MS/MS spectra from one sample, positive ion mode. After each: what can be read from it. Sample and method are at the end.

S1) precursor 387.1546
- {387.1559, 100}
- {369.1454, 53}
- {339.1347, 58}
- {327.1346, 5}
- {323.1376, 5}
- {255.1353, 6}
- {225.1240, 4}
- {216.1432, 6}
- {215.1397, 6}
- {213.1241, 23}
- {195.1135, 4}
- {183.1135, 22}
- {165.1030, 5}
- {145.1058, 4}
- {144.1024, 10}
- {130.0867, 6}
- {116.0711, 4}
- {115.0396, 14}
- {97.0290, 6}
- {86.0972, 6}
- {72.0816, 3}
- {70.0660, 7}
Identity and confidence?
Level 4: C20H22N2O6 | [M+H]+. tR 7.3 min.
Peaks: 70.0660 C4H8N+; 72.0816 C4H10N+; 86.0972 C5H12N+; 97.0290 C5H5O2+; 115.0396 C5H7O3+; 116.0711 C5H10NO2+; 130.0867 C6H12NO2+; 144.1024 C7H14NO2+; 165.1030 C9H13N2O+; 183.1135 C9H15N2O2+; 195.1135 C10H15N2O2+; 213.1241 C10H17N2O3+; 225.1240 C11H17N2O3+; 255.1353 C12H19N2O4+; 327.1346 C18H19N2O4+ loss of C2H4O2; 339.1347 C19H19N2O4+ loss of CH4O2; 369.1454 C20H21N2O5+ loss of H2O; 387.1559 C20H23N2O6+ precursor

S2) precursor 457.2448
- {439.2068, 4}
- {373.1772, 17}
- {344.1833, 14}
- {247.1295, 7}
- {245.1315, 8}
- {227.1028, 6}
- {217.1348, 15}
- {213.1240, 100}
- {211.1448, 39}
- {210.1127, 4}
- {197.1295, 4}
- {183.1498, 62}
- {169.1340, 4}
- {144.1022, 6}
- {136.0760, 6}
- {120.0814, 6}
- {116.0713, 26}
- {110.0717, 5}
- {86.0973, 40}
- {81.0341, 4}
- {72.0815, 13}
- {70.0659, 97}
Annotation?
C24H33N4O5+; most likely C24H32N4O5 as [M+H]+. No structure assigned. Likely class: Polypeptides. tR 7.3 min.
Peaks: 70.0659 C4H8N+; 72.0815 C4H10N+; 81.0341 C5H5O+; 86.0973 C5H12N+; 110.0717 C5H8N3+; 116.0713 C5H10NO2+; 120.0814 C8H10N+; 136.0760 C8H10NO+; 144.1022 C7H14NO2+; 169.1340 C9H17N2O+; 183.1498 C10H19N2O+; 210.1127 C11H16NO3+; 211.1448 C11H19N2O2+; 213.1240 C10H17N2O3+; 217.1348 C13H17N2O+; 227.1028 C10H15N2O4+; 247.1295 C10H19N2O5+; 373.1772 C20H25N2O5+ loss of C4H8N2
Chance of each structure for C24H32N4O5 [M+H]+: O=C(NC(Cc1ccccc1)C(=O)N1CCCC1C(=O)N1CCCC1C(=O)O)C1CCCN1 (in silico): 0.11; NC(Cc1ccccc1)C(=O)N1CCCC1C(=O)N1CCCC1C(=O)N1CCCC1C(=O)O (in silico): 0.06; other: 0.83

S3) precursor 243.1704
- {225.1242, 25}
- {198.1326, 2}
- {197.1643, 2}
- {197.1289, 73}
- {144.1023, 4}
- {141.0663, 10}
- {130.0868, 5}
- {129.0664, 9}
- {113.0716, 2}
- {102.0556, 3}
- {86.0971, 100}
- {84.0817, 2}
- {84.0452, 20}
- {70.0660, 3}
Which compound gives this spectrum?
The ion is C12H23N2O3+. Likely class: Carboxylic acids and derivatives. tR 7.3 min.
Peaks: 84.0452 C4H6NO+; 86.0971 C5H12N+; 129.0664 C5H9N2O2+; 130.0868 C6H12NO2+; 141.0663 C6H9N2O2+; 144.1023 C7H14NO2+ loss of C5H9NO; 197.1289 C10H17N2O2+ loss of C2H6O

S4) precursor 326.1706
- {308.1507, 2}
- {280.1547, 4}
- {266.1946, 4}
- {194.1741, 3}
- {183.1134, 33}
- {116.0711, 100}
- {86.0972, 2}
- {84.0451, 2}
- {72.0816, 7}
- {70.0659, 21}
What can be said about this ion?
The ion is C15H24N3O5+. Likely class: Carboxylic acids and derivatives. tR 7.3 min.
Peaks: 70.0659 C4H8N+; 72.0816 C4H10N+; 116.0711 C5H10NO2+; 183.1134 C9H15N2O2+
Chance of each structure: Glu-Val-Pro, CC(C)C(NC(=O)C(N)CCC(=O)O)C(=O)N1CCCC1C(=O)O as [M+H-H2O]+: 0.10; CC(C)C(NC(=O)C1CCC(=O)N1)C(=O)N1CCCC1C(=O)O as [M+H]+ (in silico): 0.07; other: 0.83

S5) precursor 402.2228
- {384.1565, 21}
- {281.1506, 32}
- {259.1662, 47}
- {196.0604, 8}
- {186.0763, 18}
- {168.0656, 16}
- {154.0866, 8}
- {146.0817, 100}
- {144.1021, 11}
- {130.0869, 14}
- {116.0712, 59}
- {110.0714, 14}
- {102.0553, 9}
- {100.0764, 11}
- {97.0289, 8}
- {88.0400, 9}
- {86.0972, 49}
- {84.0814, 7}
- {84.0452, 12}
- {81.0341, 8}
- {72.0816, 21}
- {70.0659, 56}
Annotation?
C18H32N3O7+; most likely C18H31N3O7 as [M+H]+. No structure assigned. Likely class: Carboxylic acids and derivatives. tR 7.3 min.
Peaks: 70.0659 C4H8N+; 72.0816 C4H10N+; 81.0341 C5H5O+; 84.0452 C4H6NO+; 84.0814 C5H10N+; 86.0972 C5H12N+; 88.0400 C3H6NO2+; 97.0289 C5H5O2+; 100.0764 C5H10NO+; 102.0553 C4H8NO2+; 110.0714 C5H8N3+; 116.0712 C5H10NO2+; 130.0869 C6H12NO2+; 144.1021 C7H14NO2+; 146.0817 C6H12NO3+; 154.0866 C8H12NO2+; 168.0656 C8H10NO3+; 186.0763 C8H12NO4+; 196.0604 C9H10NO4+; 259.1662 C12H23N2O4+; 281.1506 C14H21N2O4+

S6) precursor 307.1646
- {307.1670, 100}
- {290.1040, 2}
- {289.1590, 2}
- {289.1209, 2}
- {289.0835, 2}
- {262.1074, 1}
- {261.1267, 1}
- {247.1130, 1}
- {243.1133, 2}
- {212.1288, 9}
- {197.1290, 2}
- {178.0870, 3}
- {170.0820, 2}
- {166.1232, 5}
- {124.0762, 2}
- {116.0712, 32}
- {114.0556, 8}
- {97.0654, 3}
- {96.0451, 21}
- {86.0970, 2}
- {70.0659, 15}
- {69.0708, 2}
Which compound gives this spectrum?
The ion is C16H23N2O4+. Likely class: Carboxylic acids and derivatives. tR 7.3 min.
Peaks: 69.0708 C5H9+; 70.0659 C4H8N+; 86.0970 C5H12N+; 96.0451 C5H6NO+; 97.0654 C6H9O+; 114.0556 C5H8NO2+; 116.0712 C5H10NO2+; 124.0762 C7H10NO+; 166.1232 C10H16NO+; 170.0820 C8H12NO3+; 178.0870 C10H12NO2+; 197.1290 C10H17N2O2+; 212.1288 C11H18NO3+ loss of C5H5NO; 243.1133 C14H15N2O2+ loss of C2H8O2; 307.1670 C16H23N2O4+ precursor

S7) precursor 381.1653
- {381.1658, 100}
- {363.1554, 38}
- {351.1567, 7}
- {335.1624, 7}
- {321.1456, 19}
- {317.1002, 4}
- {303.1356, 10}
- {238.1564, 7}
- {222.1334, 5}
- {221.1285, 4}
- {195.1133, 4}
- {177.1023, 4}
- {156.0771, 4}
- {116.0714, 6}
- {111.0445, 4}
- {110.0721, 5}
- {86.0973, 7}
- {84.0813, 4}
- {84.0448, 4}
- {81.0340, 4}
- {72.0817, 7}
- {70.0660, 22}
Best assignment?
Level 4: C18H24N2O7 | [M+H]+. tR 7.3 min.
Peaks: 70.0660 C4H8N+; 72.0817 C4H10N+; 81.0340 C5H5O+; 84.0448 C4H6NO+; 84.0813 C5H10N+; 86.0973 C5H12N+; 111.0445 C6H7O2+; 116.0714 C5H10NO2+; 177.1023 C10H13N2O+; 195.1133 C10H15N2O2+; 303.1356 C16H19N2O4+ loss of C2H6O3; 321.1456 C16H21N2O5+ loss of C2H4O2; 335.1624 C17H23N2O5+ loss of CH2O2; 351.1567 C17H23N2O6+ loss of CH2O; 363.1554 C18H23N2O6+ loss of H2O; 381.1658 C18H25N2O7+ precursor

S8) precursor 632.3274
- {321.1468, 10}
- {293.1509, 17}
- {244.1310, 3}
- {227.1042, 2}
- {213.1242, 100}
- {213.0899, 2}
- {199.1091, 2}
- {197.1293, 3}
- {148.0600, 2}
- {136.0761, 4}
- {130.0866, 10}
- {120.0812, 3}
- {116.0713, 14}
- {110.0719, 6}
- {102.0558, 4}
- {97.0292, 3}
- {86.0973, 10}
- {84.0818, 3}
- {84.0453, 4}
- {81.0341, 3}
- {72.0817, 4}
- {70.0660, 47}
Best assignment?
The ion is C31H46N5O9+. tR 7.3 min.
Peaks: 70.0660 C4H8N+; 86.0973 C5H12N+; 110.0719 C5H8N3+; 116.0713 C5H10NO2+; 130.0866 C6H12NO2+; 136.0761 C8H10NO+; 213.1242 C10H17N2O3+; 293.1509 C15H21N2O4+; 321.1468 C16H21N2O5+

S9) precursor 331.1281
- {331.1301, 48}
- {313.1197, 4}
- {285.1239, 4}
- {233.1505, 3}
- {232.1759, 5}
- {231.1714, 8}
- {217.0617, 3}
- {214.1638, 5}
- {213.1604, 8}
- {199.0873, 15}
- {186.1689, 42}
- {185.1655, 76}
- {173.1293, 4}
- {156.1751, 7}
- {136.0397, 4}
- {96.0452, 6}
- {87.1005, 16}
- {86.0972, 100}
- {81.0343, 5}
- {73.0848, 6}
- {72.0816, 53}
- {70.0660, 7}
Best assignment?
The ion is C17H19N2O5+. This ion alone may not settle the call. tR 7.3 min.
Peaks: 70.0660 C4H8N+; 72.0816 C4H10N+; 81.0343 C5H5O+; 86.0972 C5H12N+; 96.0452 C5H6NO+; 199.0873 C12H11N2O+; 285.1239 C16H17N2O3+ loss of CH2O2; 313.1197 C17H17N2O4+ loss of H2O; 331.1301 C17H19N2O5+ precursor

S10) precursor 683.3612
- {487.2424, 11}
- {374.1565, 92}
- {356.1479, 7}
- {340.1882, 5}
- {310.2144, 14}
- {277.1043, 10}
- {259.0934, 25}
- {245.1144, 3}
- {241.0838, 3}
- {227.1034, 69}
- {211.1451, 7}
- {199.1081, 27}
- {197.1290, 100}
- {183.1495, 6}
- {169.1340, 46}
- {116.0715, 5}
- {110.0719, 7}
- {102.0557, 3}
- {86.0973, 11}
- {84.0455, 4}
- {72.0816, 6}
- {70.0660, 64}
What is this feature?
C31H51N6O11+; most likely C31H50N6O11 as [M+H]+. No structure assigned. Likely class: Polypeptides. tR 7.3 min.
Peaks: 70.0660 C4H8N+; 72.0816 C4H10N+; 86.0973 C5H12N+; 110.0719 C5H8N3+; 116.0715 C5H10NO2+; 169.1340 C9H17N2O+; 183.1495 C10H19N2O+; 197.1290 C10H17N2O2+; 199.1081 C9H15N2O3+; 211.1451 C11H19N2O2+; 227.1034 C10H15N2O4+; 259.0934 C10H15N2O6+; 277.1043 C10H17N2O7+; 310.2144 C16H28N3O3+; 340.1882 C16H26N3O5+; 487.2424 C21H35N4O9+

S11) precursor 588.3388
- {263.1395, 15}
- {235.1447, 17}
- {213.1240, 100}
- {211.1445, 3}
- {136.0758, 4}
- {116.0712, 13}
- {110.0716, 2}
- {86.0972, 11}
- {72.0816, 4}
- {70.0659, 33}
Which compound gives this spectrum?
The ion is C30H46N5O7+. Likely class: Polypeptides. tR 7.3 min.
Peaks: 70.0659 C4H8N+; 86.0972 C5H12N+; 116.0712 C5H10NO2+; 136.0758 C8H10NO+; 213.1240 C10H17N2O3+; 235.1447 C13H19N2O2+; 263.1395 C14H19N2O3+

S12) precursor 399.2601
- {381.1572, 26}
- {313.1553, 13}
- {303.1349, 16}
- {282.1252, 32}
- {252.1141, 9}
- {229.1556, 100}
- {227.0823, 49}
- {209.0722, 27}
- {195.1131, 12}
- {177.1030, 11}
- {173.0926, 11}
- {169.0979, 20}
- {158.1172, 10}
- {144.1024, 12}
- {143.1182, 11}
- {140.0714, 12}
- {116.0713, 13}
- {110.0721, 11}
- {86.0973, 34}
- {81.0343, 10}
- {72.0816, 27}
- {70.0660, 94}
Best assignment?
C19H35N4O5+; most likely C19H34N4O5 as [M+H]+. No structure assigned. tR 7.3 min.
Peaks: 70.0660 C4H8N+; 72.0816 C4H10N+; 81.0343 C5H5O+; 86.0973 C5H12N+; 110.0721 C5H8N3+; 116.0713 C5H10NO2+; 140.0714 C7H10NO2+; 143.1182 C7H15N2O+; 144.1024 C7H14NO2+; 169.0979 C8H13N2O2+; 173.0926 C7H13N2O3+; 177.1030 C10H13N2O+; 195.1131 C10H15N2O2+; 209.0722 C13H9N2O+; 229.1556 C11H21N2O3+
Chance of each structure for C19H34N4O5 [M+H]+: CCC(C)C(NC(=O)C1CCCN1C(=O)C(NC(=O)C(C)N)C(C)C)C(=O)O: 0.17; CCC(C)C(NC(=O)C1CCCN1C(=O)C(C)NC(=O)C(N)C(C)C)C(=O)O (in silico): 0.05; other: 0.78

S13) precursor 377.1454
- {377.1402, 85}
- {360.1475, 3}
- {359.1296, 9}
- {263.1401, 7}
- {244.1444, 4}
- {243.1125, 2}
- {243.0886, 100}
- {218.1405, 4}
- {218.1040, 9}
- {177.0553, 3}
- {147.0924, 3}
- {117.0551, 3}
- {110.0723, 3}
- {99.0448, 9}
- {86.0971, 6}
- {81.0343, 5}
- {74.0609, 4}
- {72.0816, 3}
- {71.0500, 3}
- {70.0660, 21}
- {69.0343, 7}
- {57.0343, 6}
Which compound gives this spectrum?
Level 3: C17H20N4O6 | [M+H]+ | Riboflavin or isomer | Cc1cc2nc3c(=O)[nH]c(=O)nc-3n(CC(O)C(O)C(O)CO)c2cc1C. Class: Pteridines and derivatives. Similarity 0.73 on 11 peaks. tR 7.3 min.
Peaks: 57.0343 C3H5O+; 69.0343 C4H5O+; 71.0500 C4H7O+; 81.0343 C5H5O+; 99.0448 C5H7O2+; 117.0551 C5H9O3+; 243.0886 C12H11N4O2+

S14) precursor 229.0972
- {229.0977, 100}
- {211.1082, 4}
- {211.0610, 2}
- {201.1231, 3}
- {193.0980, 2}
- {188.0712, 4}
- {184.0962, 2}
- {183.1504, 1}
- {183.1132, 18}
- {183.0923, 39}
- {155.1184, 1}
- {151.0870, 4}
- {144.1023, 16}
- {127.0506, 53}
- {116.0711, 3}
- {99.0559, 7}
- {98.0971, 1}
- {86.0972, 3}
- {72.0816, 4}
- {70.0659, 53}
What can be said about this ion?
Tentative composition C13H13N2O2+. tR 7.3 min.
Peaks: 70.0659 C4H8N+; 99.0559 C4H7N2O+; 127.0506 C5H7N2O2+; 183.0923 C12H11N2+ loss of CH2O2; 188.0712 C11H10NO2+ loss of C2H3N; 229.0977 C13H13N2O2+ precursor

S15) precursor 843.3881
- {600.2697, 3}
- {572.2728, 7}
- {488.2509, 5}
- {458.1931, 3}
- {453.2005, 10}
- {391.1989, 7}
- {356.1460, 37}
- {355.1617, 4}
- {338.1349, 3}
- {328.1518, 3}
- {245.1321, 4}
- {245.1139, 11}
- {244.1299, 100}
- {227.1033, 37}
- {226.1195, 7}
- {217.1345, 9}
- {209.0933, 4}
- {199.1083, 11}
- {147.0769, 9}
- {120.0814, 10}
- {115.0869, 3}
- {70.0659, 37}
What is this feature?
C39H55N8O13+; most likely C39H54N8O13 as [M+H]+. No structure assigned. tR 7.4 min.
Peaks: 70.0659 C4H8N+; 120.0814 C8H10N+; 147.0769 C5H11N2O3+; 199.1083 C9H15N2O3+; 217.1345 C13H17N2O+; 226.1195 C10H16N3O3+; 227.1033 C10H15N2O4+; 244.1299 C10H18N3O4+; 245.1139 C10H17N2O5+

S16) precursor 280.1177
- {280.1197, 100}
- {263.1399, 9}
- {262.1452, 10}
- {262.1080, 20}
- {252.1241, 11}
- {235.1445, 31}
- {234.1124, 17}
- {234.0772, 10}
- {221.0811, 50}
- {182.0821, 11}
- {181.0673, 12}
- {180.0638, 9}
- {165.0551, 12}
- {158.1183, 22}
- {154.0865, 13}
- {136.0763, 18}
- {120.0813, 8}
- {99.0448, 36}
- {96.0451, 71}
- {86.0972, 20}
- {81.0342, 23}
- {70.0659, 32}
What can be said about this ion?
C14H18NO5+; most likely C14H17NO5 as [M+H]+. No structure assigned. tR 7.4 min.
Peaks: 70.0659 C4H8N+; 81.0342 C5H5O+; 86.0972 C5H12N+; 96.0451 C5H6NO+; 99.0448 C5H7O2+; 120.0813 C8H10N+; 136.0763 C8H10NO+; 154.0865 C8H12NO2+; 165.0551 C9H9O3+; 182.0821 C9H12NO3+ loss of C5H6O2; 221.0811 C12H13O4+ loss of C2H5NO; 234.0772 C12H12NO4+ loss of C2H6O; 252.1241 C13H18NO4+ loss of CO; 262.1080 C14H16NO4+ loss of H2O; 280.1197 C14H18NO5+ precursor

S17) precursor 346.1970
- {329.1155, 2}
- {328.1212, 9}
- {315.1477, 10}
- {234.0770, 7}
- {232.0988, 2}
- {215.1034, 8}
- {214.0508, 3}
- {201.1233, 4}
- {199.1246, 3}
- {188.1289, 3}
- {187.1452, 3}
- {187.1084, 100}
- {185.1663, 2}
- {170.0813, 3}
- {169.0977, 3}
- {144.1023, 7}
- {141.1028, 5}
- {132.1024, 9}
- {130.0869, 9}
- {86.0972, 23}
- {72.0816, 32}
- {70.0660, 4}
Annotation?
C15H28N3O6+; most likely C15H27N3O6 as [M+H]+. No structure assigned. tR 7.4 min.
Peaks: 70.0660 C4H8N+; 72.0816 C4H10N+; 86.0972 C5H12N+; 130.0869 C6H12NO2+; 132.1024 C6H14NO2+; 141.1028 C7H13N2O+; 144.1023 C7H14NO2+; 187.1084 C8H15N2O3+; 215.1034 C9H15N2O4+

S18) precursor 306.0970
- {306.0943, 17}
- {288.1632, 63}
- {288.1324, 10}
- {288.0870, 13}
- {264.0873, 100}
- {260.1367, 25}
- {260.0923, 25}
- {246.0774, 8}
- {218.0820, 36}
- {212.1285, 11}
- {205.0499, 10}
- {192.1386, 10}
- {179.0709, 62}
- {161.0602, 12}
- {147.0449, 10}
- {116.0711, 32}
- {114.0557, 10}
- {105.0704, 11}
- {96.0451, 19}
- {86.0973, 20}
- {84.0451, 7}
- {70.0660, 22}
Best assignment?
The ion is C15H16NO6+. tR 7.4 min.
Peaks: 70.0660 C4H8N+; 84.0451 C4H6NO+; 96.0451 C5H6NO+; 105.0704 C8H9+; 114.0557 C5H8NO2+; 116.0711 C5H10NO2+; 147.0449 C9H7O2+; 161.0602 C10H9O2+; 179.0709 C10H11O3+; 205.0499 C11H9O4+; 218.0820 C12H12NO3+ loss of C3H4O3; 246.0774 C13H12NO4+ loss of C2H4O2; 260.0923 C14H14NO4+ loss of CH2O2; 264.0873 C13H14NO5+ loss of C2H2O; 288.0870 C15H14NO5+ loss of H2O

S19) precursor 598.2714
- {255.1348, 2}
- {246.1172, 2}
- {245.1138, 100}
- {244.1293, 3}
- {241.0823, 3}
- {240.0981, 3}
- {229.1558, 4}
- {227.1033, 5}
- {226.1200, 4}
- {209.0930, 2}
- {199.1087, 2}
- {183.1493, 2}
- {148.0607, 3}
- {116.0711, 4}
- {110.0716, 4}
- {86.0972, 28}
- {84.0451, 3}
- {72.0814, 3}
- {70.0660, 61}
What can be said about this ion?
The ion is C26H40N5O11+. Likely class: Polypeptides. tR 7.4 min.
Peaks: 70.0660 C4H8N+; 86.0972 C5H12N+; 116.0711 C5H10NO2+; 227.1033 C10H15N2O4+; 245.1138 C10H17N2O5+

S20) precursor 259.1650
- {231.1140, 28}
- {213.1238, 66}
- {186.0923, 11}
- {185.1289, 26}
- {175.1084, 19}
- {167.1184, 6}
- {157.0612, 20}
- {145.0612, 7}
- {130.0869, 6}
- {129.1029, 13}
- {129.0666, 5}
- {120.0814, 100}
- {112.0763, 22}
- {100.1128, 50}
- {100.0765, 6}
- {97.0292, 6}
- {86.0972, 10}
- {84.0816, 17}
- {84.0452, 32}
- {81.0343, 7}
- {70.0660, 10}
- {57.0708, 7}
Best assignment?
The ion is C12H23N2O4+. tR 7.4 min.
Peaks: 57.0708 C4H9+; 70.0660 C4H8N+; 81.0343 C5H5O+; 84.0452 C4H6NO+; 84.0816 C5H10N+; 86.0972 C5H12N+; 97.0292 C5H5O2+; 100.0765 C5H10NO+; 100.1128 C6H14N+; 112.0763 C6H10NO+; 120.0814 C8H10N+; 129.0666 C5H9N2O2+; 129.1029 C6H13N2O+; 130.0869 C6H12NO2+; 145.0612 C5H9N2O3+; 157.0612 C6H9N2O3+; 167.1184 C9H15N2O+ loss of C3H8O3; 175.1084 C7H15N2O3+ loss of C5H8O; 185.1289 C9H17N2O2+ loss of C3H6O2; 213.1238 C10H17N2O3+ loss of C2H6O

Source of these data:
Source given for the study: cereal vinegar sediment (food)
Acquired on: Q Exactive HF-X
Preparation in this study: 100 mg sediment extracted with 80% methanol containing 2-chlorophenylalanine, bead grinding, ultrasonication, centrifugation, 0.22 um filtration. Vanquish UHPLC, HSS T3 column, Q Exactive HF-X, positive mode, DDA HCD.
Method: positive mode, HSS T3, Q Exactive HF-X
Extract: 80% methanol
Material: cereal vinegar sediment
Study: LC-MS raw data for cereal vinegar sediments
